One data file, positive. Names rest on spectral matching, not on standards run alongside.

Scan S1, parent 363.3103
[71.086, 22] [C5H11+]
[85.102, 17] [C6H13+]
[89.060, 100]
[133.086, 27]
[177.112, 4]
[195.123, 10] [C8H19O5+ loss of C12H24]
Interpretation: Composition C20H43O5+; not identified further. Class: Organooxygen compounds. RT 13.4 min.

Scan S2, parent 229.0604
[70.066, 3]
[100.076, 6]
[145.101, 3]
[155.060, 15] [C10H7N2+ loss of C2H2O3]
[156.044, 14] [C10H6NO+ loss of C2H3NO2]
[159.117, 4]
[183.055, 23] [C11H7N2O+ loss of CH2O2]
[183.090, 13]
[201.066, 82] [C11H9N2O2+ loss of CO]
[211.147, 5]
[229.061, 100] [C12H9N2O3+ precursor]
Interpretation: C12H9N2O3+; most likely C12H8N2O3 as [M+H]+. No structure assigned. RT 13.3 min.
Ranked candidates for C12H8N2O3 [M+H]+: 15% 1-hydroxy-9H-pyrido[3,4-b]indole-3-carboxylic acid, O=C(O)c1cc2c([nH]c3ccccc32)c(O)n1; 3% 4-oxo-1,5-dihydropyrido[3,2-b]indole-2-carboxylic acid, O=C(O)c1cc(=O)c2[nH]c3ccccc3c2[nH]1; 82% something else

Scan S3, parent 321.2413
[79.055, 26] [C6H7+]
[81.070, 68] [C6H9+]
[83.086, 24] [C6H11+]
[91.055, 34] [C7H7+]
[93.070, 40] [C7H9+]
[95.050, 15] [C6H7O+]
[95.086, 66] [C7H11+]
[97.065, 10] [C6H9O+]
[105.070, 55] [C8H9+]
[107.086, 36] [C8H11+]
[109.065, 31] [C7H9O+]
[109.101, 36] [C8H13+]
[111.081, 13] [C7H11O+]
[117.070, 12] [C9H9+]
[119.086, 36] [C9H11+]
[120.081, 16]
[121.065, 14] [C8H9O+]
[121.101, 31] [C9H13+]
[123.081, 16] [C8H11O+ loss of C12H22O2]
[123.117, 12] [C9H15+ loss of C11H18O3]
[131.086, 19] [C10H11+ loss of C10H22O3]
[133.101, 26] [C10H13+ loss of C10H20O3]
[135.081, 15] [C9H11O+ loss of C11H22O2]
[135.117, 19] [C10H15+ loss of C10H18O3]
[145.101, 23] [C11H13+ loss of C9H20O3]
[147.117, 10] [C11H15+ loss of C9H18O3]
[149.133, 13] [C11H17+ loss of C9H16O3]
[151.112, 15] [C10H15O+ loss of C10H18O2]
[159.117, 22] [C12H15+ loss of C8H18O3]
[161.132, 11] [C12H17+ loss of C8H16O3]
[163.112, 10] [C11H15O+ loss of C9H18O2]
[165.127, 12] [C11H17O+ loss of C9H16O2]
[173.133, 10] [C13H17+ loss of C7H16O3]
[177.055, 18]
[289.215, 11]
[321.242, 100] [C20H33O3+ precursor]
Interpretation: Formula C20H32O3 ([M+H]+), rings plus double bonds: 5. No structure assigned. RT 13.3 min.

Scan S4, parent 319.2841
[71.086, 22] [C5H11+]
[85.102, 17] [C6H13+]
[89.060, 100]
[133.086, 16]
[151.097, 19] [C6H15O4+ loss of C12H24]
Interpretation: [M+H]+, C18H38O4, CCCCCCCCCCCCOCCOCCOCCO, Triethylene Glycol Monododecyl Ether [level 2] Chain isomers are possible. RT 13.5 min.

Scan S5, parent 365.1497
[122.062, 2]
[154.080, 2]
[159.094, 2]
[160.076, 2] [C10H10NO+]
[167.073, 2]
[168.083, 3]
[169.089, 2]
[182.083, 2] [C9H12NO3+ loss of C12H9NO]
[182.096, 11] [C13H12N+ loss of C8H9NO4]
[183.092, 3] [C12H11N2+ loss of C9H10O4]
[184.075, 2] [C12H10NO+ loss of C9H11NO3]
[196.076, 4] [C13H10NO+ loss of C8H11NO3]
[210.092, 15] [C14H12NO+ loss of C7H9NO3]
[211.086, 3]
[236.071, 3] [C15H10NO2+ loss of C6H11NO2]
[236.107, 4] [C16H14NO+ loss of C5H7NO3]
[238.087, 2] [C15H12NO2+ loss of C6H9NO2]
[253.134, 4] [C16H17N2O+ loss of C5H4O3]
[260.106, 2]
[277.133, 3] [C18H17N2O+ loss of C3H4O3]
[278.117, 2] [C18H16NO2+ loss of C3H5NO2]
[280.087, 2]
[281.093, 2] [C16H13N2O3+ loss of C5H8O]
[305.093, 2] [C18H13N2O3+ loss of C3H8O]
[305.130, 2] [C19H17N2O2+ loss of C2H4O2]
[322.095, 2]
[322.132, 2]
[323.139, 13] [C19H19N2O3+ loss of C2H2O]
[347.139, 36] [C21H19N2O3+ loss of H2O]
[365.149, 100] [C21H21N2O4+ precursor]
Interpretation: C21H21N2O4+; most likely C21H20N2O4 as [M+H]+. No structure assigned. RT 13.9 min.

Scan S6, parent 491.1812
[70.066, 9] [C4H8N+]
[83.013, 10] [C4H3O2+]
[98.060, 34] [C5H8NO+]
[111.044, 8] [C6H7O2+]
[122.060, 5] [C7H8NO+]
[125.023, 13] [C6H5O3+]
[136.076, 10] [C8H10NO+]
[140.071, 32] [C7H10NO2+]
[143.034, 8] [C6H7O4+]
[148.076, 7] [C9H10NO+]
[160.076, 54] [C10H10NO+]
[164.071, 10] [C9H10NO2+]
[182.081, 100] [C9H12NO3+]
[184.076, 10] [C12H10NO+]
[210.091, 46] [C14H12NO+]
[225.115, 6]
[226.123, 21] [C15H16NO+]
[238.086, 17] [C15H12NO2+]
[240.101, 6]
[306.148, 23]
[349.156, 6] [C21H21N2O3+ loss of C6H6O4]
[366.157, 84] [C21H22N2O4+•]
[429.180, 15]
[445.176, 10] [C26H25N2O5+ loss of CH2O2]
[473.171, 14] [C27H25N2O6+ loss of H2O]
[491.181, 83] [C27H27N2O7+ precursor]
Interpretation: C27H27N2O7+; most likely C27H26N2O7 as [M+H]+. No structure assigned. RT 13.2 min.

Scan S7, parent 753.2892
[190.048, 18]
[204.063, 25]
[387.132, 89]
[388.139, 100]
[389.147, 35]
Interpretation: No confident match or formula. RT 13.4 min.

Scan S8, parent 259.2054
[83.050, 5] [C5H7O+ loss of C13H20]
[91.055, 6] [C7H7+ loss of C11H20O]
[93.071, 5] [C7H9+ loss of C11H18O]
[105.070, 11] [C8H9+ loss of C10H18O]
[119.086, 5] [C9H11+ loss of C9H16O]
[129.070, 5] [C10H9+ loss of C8H18O]
[133.101, 7] [C10H13+ loss of C8H14O]
[139.039, 5]
[143.086, 5] [C11H11+ loss of C7H16O]
[147.080, 8] [C10H11O+ loss of C8H16]
[157.101, 4] [C12H13+ loss of C6H14O]
[161.096, 5] [C11H13O+ loss of C7H14]
[167.071, 5]
[175.112, 100] [C12H15O+ loss of C6H12]
[203.107, 4]
[241.196, 5] [C18H25+ loss of H2O]
[259.206, 51] [C18H27O+ precursor]
Interpretation: Composition C18H27O+; not identified further. RT 13.5 min.

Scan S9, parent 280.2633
[71.086, 8] [C5H11+]
[79.055, 18] [C6H7+]
[81.070, 94] [C6H9+ loss of C12H25NO]
[83.086, 45] [C6H11+ loss of C12H23NO]
[91.055, 18] [C7H7+ loss of C11H27NO]
[93.070, 28] [C7H9+ loss of C11H25NO]
[95.086, 100] [C7H11+ loss of C11H23NO]
[97.065, 11] [C6H9O+ loss of C12H25N]
[97.102, 32] [C7H13+ loss of C11H21NO]
[100.076, 12] [C5H10NO+ loss of C13H24]
[105.070, 23] [C8H9+ loss of C10H25NO]
[107.086, 23] [C8H11+ loss of C10H23NO]
[109.102, 60] [C8H13+ loss of C10H21NO]
[111.081, 10] [C7H11O+ loss of C11H23N]
[111.117, 9] [C8H15+ loss of C10H19NO]
[114.092, 14] [C6H12NO+ loss of C12H22]
[119.086, 21] [C9H11+ loss of C9H23NO]
[121.101, 26] [C9H13+ loss of C9H21NO]
[123.117, 29] [C9H15+ loss of C9H19NO]
[125.096, 7] [C8H13O+ loss of C10H21N]
[128.107, 10] [C7H14NO+ loss of C11H20]
[133.101, 29] [C10H13+ loss of C8H21NO]
[135.117, 21] [C10H15+ loss of C8H19NO]
[137.133, 12] [C10H17+ loss of C8H17NO]
[147.117, 24] [C11H15+ loss of C7H19NO]
[149.133, 22] [C11H17+ loss of C7H17NO]
[151.148, 12] [C11H19+ loss of C7H15NO]
[161.132, 20]
[163.148, 18] [C12H19+ loss of C6H15NO]
[165.164, 15] [C12H21+ loss of C6H13NO]
[175.148, 16]
[179.179, 12] [C13H23+ loss of C5H11NO]
[189.164, 11]
[245.226, 73] [C18H29+ loss of H2O + NH3]
[263.237, 77] [C18H31O+ loss of NH3]
[280.263, 60] [C18H34NO+ precursor]
Interpretation: Composition C18H34NO+; not identified further. Class: Fatty Acyls. RT 13.7 min.

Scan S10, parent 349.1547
[71.086, 6] [C5H11+]
[79.055, 8] [C6H7+]
[81.071, 22] [C6H9+]
[83.086, 10] [C6H11+]
[85.065, 4] [C5H9O+]
[86.098, 3] [C5H12N+]
[86.961, 3]
[93.070, 10] [C7H9+]
[95.050, 4] [C6H7O+]
[95.086, 17] [C7H11+]
[97.065, 4] [C6H9O+]
[97.102, 8] [C7H13+]
[105.070, 10] [C8H9+]
[107.086, 13] [C8H11+]
[109.066, 3] [C7H9O+]
[109.102, 13] [C8H13+]
[111.081, 3] [C7H11O+]
[119.086, 4] [C9H11+]
[121.102, 9] [C9H13+]
[125.096, 7] [C8H13O+]
[133.101, 5] [C10H13+]
[135.117, 6] [C10H15+]
[144.081, 4] [C10H10N+]
[147.116, 5]
[149.097, 3] [C10H13O+]
[149.133, 5]
[167.106, 5] [C10H15O2+ loss of C11H6N2O]
[168.081, 7] [C12H10N+ loss of C9H11NO3]
[176.143, 4]
[181.076, 6] [C12H9N2+ loss of C9H12O3]
[208.076, 5] [C14H10NO+ loss of C7H11NO2]
[237.139, 5] [C16H17N2+ loss of C5H4O3]
[293.093, 4] [C17H13N2O3+ loss of C4H8]
[331.145, 12] [C21H19N2O2+ loss of H2O]
[338.912, 4]
[349.154, 100] [C21H21N2O3+ precursor]
Interpretation: Best ion formula, uncertain: C21H21N2O3+. RT 13.9 min.

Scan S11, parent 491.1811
[70.066, 5] [C4H8N+]
[98.061, 16] [C5H8NO+]
[125.024, 6] [C6H5O3+]
[136.076, 5] [C8H10NO+]
[140.071, 18] [C7H10NO2+]
[160.076, 59] [C10H10NO+]
[164.071, 5] [C9H10NO2+]
[182.081, 62] [C9H12NO3+]
[184.076, 7] [C12H10NO+]
[210.091, 6] [C14H12NO+]
[225.115, 7]
[226.123, 24] [C15H16NO+]
[366.157, 100] [C21H22N2O4+•]
[491.181, 34] [C27H27N2O7+ precursor]
Interpretation: C27H27N2O7+; most likely C27H26N2O7 as [M+H]+. No structure assigned. RT 13.7 min.

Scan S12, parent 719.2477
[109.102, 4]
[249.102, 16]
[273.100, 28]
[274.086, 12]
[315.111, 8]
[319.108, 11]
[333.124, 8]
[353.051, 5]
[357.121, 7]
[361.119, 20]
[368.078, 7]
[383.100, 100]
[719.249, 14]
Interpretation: Unknown. RT 13.7 min.

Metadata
Source given for the study: Streptomyces
Acquired on: Q Exactive
Study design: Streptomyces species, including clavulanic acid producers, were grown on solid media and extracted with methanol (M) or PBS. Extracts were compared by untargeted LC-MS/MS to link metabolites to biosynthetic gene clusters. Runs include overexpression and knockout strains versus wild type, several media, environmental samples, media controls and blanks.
Extract: methanol
Genotype: wild type
Dataset: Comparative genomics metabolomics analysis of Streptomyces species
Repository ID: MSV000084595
